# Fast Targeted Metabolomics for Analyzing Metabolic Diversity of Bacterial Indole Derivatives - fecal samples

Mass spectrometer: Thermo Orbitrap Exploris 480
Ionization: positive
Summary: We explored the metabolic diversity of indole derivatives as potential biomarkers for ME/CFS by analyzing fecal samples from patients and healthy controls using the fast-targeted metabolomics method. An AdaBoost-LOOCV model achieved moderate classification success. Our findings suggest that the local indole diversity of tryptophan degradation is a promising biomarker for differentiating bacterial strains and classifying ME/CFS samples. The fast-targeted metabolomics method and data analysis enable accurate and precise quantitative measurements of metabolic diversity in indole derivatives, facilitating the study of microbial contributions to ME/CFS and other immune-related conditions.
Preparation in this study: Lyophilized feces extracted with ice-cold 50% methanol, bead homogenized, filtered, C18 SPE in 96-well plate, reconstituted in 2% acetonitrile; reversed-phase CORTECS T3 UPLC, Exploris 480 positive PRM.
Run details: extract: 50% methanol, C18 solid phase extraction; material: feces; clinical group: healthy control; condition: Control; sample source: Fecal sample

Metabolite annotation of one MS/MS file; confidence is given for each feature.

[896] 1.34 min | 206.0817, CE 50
58.065; 20 (C3H8N+) | 76.076; 53 | 91.055; 13 (C7H7+) | 95.050; 12 (C6H7O+) | 102.056; 14 (C4H8NO2+) | 105.070; 13 (C8H9+) | 107.050; 14 (C7H7O+ (C4H5NO2 lost)) | 107.061; 43 |
118.066; 12 (C8H8N+ (C3H4O3 lost)) | 120.081; 35 (C8H10N+ (C3H2O3 lost)) | 125.072; 15 | 130.066; 17 (C9H8N+ (C2H4O3 lost)) | 132.081; 79 (C9H10N+ (C2H2O3 lost)) | 133.090; 25 (C9H11N+•) | 134.097; 12 (C9H12N+ (C2O3 lost)) | 145.089; 14 (C10H11N+•) |
146.061; 12 (C9H8NO+ (C2H4O2 lost)) | 146.097; 73 | 147.105; 22 | 160.077; 46 (C10H10NO+ (CH2O2 lost)) | 160.113; 41 | 162.092; 100 (C10H12NO+ (CO2 lost)) | 164.072; 13 (C9H10NO2+ (C2H2O lost)) | 178.087; 27 (C10H12NO2+ (CO lost)) |
178.124; 13 | 188.072; 18 (C11H10NO2+ (H2O lost)) | 188.108; 33 | 206.082; 52 (C11H12NO3+ precursor)
Interpretation: C11H12NO3+; most likely C11H11NO3 as [M+H]+. No structure assigned. (p = 0.76)

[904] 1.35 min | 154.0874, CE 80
42.034; 9 (C2H4N+) | 43.018; 16 (C2H3O+) | 53.039; 10 (C4H5+) | 55.018; 7 (C3H3O+ (C5H9NO lost)) | 55.055; 33 (C4H7+ (C4H5NO2 lost)) | 56.050; 12 (C3H6N+ (C5H6O2 lost)) | 65.039; 6 (C5H5+ (C3H7NO2 lost)) | 67.055; 8 (C5H7+ (C3H5NO2 lost)) |
68.050; 9 (C4H6N+ (C4H6O2 lost)) | 70.066; 16 (C4H8N+ (C4H4O2 lost)) | 79.055; 9 (C6H7+ (C2H5NO2 lost)) | 80.050; 19 (C5H6N+ (C3H6O2 lost)) | 81.070; 7 (C6H9+ (C2H3NO2 lost)) | 82.066; 9 (C5H8N+ (C3H4O2 lost)) | 84.081; 37 (C5H10N+ (C3H2O2 lost)) | 86.061; 7 (C4H8NO+ (C4H4O lost)) |
91.055; 7 (C7H7+ (CH5NO2 lost)) | 94.066; 20 (C6H8N+ (C2H4O2 lost)) | 95.061; 52 | 98.078; 88 | 108.045; 13 (C6H6NO+ (C2H6O lost)) | 108.082; 11 (C7H10N+ (CH2O2 lost)) | 110.061; 6 (C6H8NO+ (C2H4O lost)) | 125.085; 23 |
126.056; 7 (C6H8NO2+ (C2H4 lost)) | 126.093; 100 (C7H12NO+ (CO lost)) | 136.077; 7 (C8H10NO+ (H2O lost)) | 154.087; 7 (C8H12NO2+ precursor)
Interpretation: The ion is C8H12NO2+. (p = 0.92)

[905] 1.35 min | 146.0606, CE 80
41.039; 5 (C3H5+) | 42.034; 9 (C2H4N+) | 43.018; 8 (C2H3O+) | 44.050; 15 | 46.065; 9 | 55.055; 58 | 56.050; 9 | 57.034; 7 (C3H5O+ (C6H3N lost)) |
58.065; 10 | 59.050; 13 | 69.070; 5 | 81.034; 9 (C5H5O+ (C4H3N lost)) | 82.066; 34 | 83.050; 9 | 84.081; 15 | 86.061; 6 |
86.097; 8 | 91.055; 100 (C7H7+ (C2HNO lost)) | 100.076; 27 | 100.113; 10 | 101.060; 5 | 103.055; 4 (C8H7+ (HNCO lost)) | 117.058; 26 (C8H7N+•) | 118.066; 84 (C8H8N+ (CO lost)) |
128.050; 27 (C9H6N+ (H2O lost)) | 131.074; 4 | 146.061; 36 (C9H8NO+ precursor)
Interpretation: The ion is C9H8NO+. (p = 1.00)

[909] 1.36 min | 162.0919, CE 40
55.018; 1 (C3H3O+) | 75.027; 1 | 81.034; 1 (C5H5O+ (C5H7N lost)) | 84.045; 1 (C4H6NO+ (C6H6 lost)) | 88.040; 1 | 91.055; 1 (C7H7+ (C3H5NO lost)) | 98.061; 1 (C5H8NO+ (C5H4 lost)) | 104.918; 1 |
105.071; 1 (C8H9+ (C2H3NO lost)) | 106.066; 2 (C7H8N+ (C3H4O lost)) | 106.074; 1 | 115.040; 1 | 116.054; 1 | 116.071; 2 | 118.065; 1 (C8H8N+ (C2H4O lost)) | 120.012; 1 |
120.045; 1 (C7H6NO+ (C3H6 lost)) | 120.082; 7 (C8H10N+ (C2H2O lost)) | 120.090; 1 | 134.061; 7 (C8H8NO+ (C2H4 lost)) | 134.097; 4 (C9H12N+ (CO lost)) | 134.105; 1 | 144.045; 1 | 144.067; 1 |
144.082; 1 (C10H10N+ (H2O lost)) | 147.070; 1 (C9H9NO+•) | 154.000; 1 | 162.092; 100 (C10H12NO+ precursor)
Interpretation: The ion is C10H12NO+. (p = 1.00)

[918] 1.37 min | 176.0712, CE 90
42.034; 15 (C2H4N+) | 43.018; 39 (C2H3O+) | 44.050; 17 (C2H6N+) | 55.018; 54 (C3H3O+) | 55.055; 40 (C4H7+) | 56.050; 15 (C3H6N+) | 65.039; 27 (C5H5+) | 67.055; 17 (C5H7+) |
70.066; 30 | 77.039; 15 (C6H5+ (C4H5NO2 lost)) | 79.055; 35 (C6H7+ (C4H3NO2 lost)) | 80.050; 14 (C5H6N+ (C5H4O2 lost)) | 91.055; 49 (C7H7+ (C3H3NO2 lost)) | 92.050; 16 (C6H6N+ (C4H4O2 lost)) | 92.058; 20 | 93.070; 14 (C7H9+ (C3HNO2 lost)) |
94.066; 19 (C6H8N+ (C4H2O2 lost)) | 95.050; 21 (C6H7O+ (C4H3NO lost)) | 103.055; 38 (C8H7+ (C2H3NO2 lost)) | 105.071; 16 (C8H9+ (C2HNO2 lost)) | 106.066; 29 (C7H8N+ (C3H2O2 lost)) | 118.066; 26 (C8H8N+ (C2H2O2 lost)) | 119.074; 15 (C8H9N+•) | 120.045; 25 (C7H6NO+ (C3H4O lost)) |
120.082; 32 (C8H10N+ (C2O2 lost)) | 130.066; 100 (C9H8N+ (CH2O2 lost)) | 132.081; 23 (C9H10N+ (CO2 lost)) | 133.053; 21 (C8H7NO+•)
Interpretation: C10H10NO2+; most likely C10H9NO2 as [M+H]+. No structure assigned. (p = 0.85).
Possible structures for C10H9NO2 [M+H]+ (probability): 1-phenylpyrrolidine-2,5-dione, O=C1CCC(=O)N1c1ccccc1, p=0.16 | 3-methyl-1H-quinoline-2,4-dione, CC1C(=O)Nc2ccccc2C1=O, p=0.08 | 3,4-dihydro-1H-1-benzazepine-2,5-dione, O=C1CCC(=O)c2ccccc2N1, p=0.06 | none of these, p=0.70

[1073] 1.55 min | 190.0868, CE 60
43.018; 22 (C2H3O+) | 45.034; 18 (C2H5O+) | 55.018; 32 (C3H3O+) | 55.055; 22 (C4H7+) | 70.066; 24 (C4H8N+) | 79.055; 16 (C6H7+) | 84.081; 19 | 91.055; 32 (C7H7+ (C4H5NO2 lost)) |
96.045; 18 (C5H6NO+ (C6H6O lost)) | 105.071; 32 (C8H9+ (C3H3NO2 lost)) | 106.066; 20 (C7H8N+ (C4H4O2 lost)) | 106.074; 19 | 116.058; 28 | 117.071; 24 (C9H9+ (C2H3NO2 lost)) | 118.066; 17 (C8H8N+ (C3H4O2 lost)) | 119.050; 26 (C8H7O+ (C3H5NO lost)) |
120.082; 32 (C8H10N+ (C3H2O2 lost)) | 130.066; 77 (C9H8N+ (C2H4O2 lost)) | 131.074; 17 (C9H9N+•) | 135.045; 16 (C8H7O2+ (C3H5N lost)) | 144.082; 75 (C10H10N+ (CH2O2 lost)) | 144.089; 18 | 147.069; 19 (C9H9NO+•) | 148.077; 21 (C9H10NO+ (C2H2O lost)) |
162.056; 34 (C9H8NO2+ (C2H4 lost)) | 162.093; 35 (C10H12NO+ (CO lost)) | 172.077; 19 (C11H10NO+ (H2O lost)) | 190.088; 100 (C11H12NO2+ precursor)
Interpretation: C11H12NO2+; most likely C11H11NO2 as [M+H]+. No structure assigned. (p = 0.84).
Possible structures for C11H11NO2 [M+H]+ (probability): Indole-3-propionic acid, O=C(O)CCc1c[nH]c2ccccc12, p=0.16 | 2-hydroxy-3-(1H-indol-3-yl)propanal, O=CC(O)Cc1c[nH]c2ccccc12, p=0.03 | none of these, p=0.81

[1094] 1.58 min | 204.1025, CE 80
55.055; 16 (C4H7+) | 67.055; 13 (C5H7+) | 68.050; 27 (C4H6N+) | 69.034; 16 (C4H5O+) | 69.071; 10 (C5H9+) | 72.045; 11 (C3H6NO+) | 79.055; 11 (C6H7+) | 84.045; 100 (C4H6NO+) |
91.055; 33 (C7H7+) | 92.058; 10 | 94.066; 12 (C6H8N+) | 96.045; 17 (C5H6NO+) | 103.055; 18 (C8H7+) | 104.063; 19 (C8H8+•) | 105.071; 22 (C8H9+ (C4H5NO2 lost)) | 106.074; 11 |
114.056; 11 (C5H8NO2+ (C7H6 lost)) | 115.055; 12 (C9H7+ (C3H7NO2 lost)) | 117.071; 14 (C9H9+ (C3H5NO2 lost)) | 128.063; 10 (C10H8+•) | 129.071; 12 (C10H9+ (C2H5NO2 lost)) | 130.066; 14 (C9H8N+ (C3H6O2 lost)) | 138.056; 9 (C7H8NO2+ (C5H6 lost)) | 143.074; 11 (C10H9N+•) |
143.082; 9 | 144.082; 18 (C10H10N+ (C2H4O2 lost)) | 158.098; 10 (C11H12N+ (CH2O2 lost)) | 189.071; 20
Interpretation: The ion is C12H14NO2+. (p = 0.99)
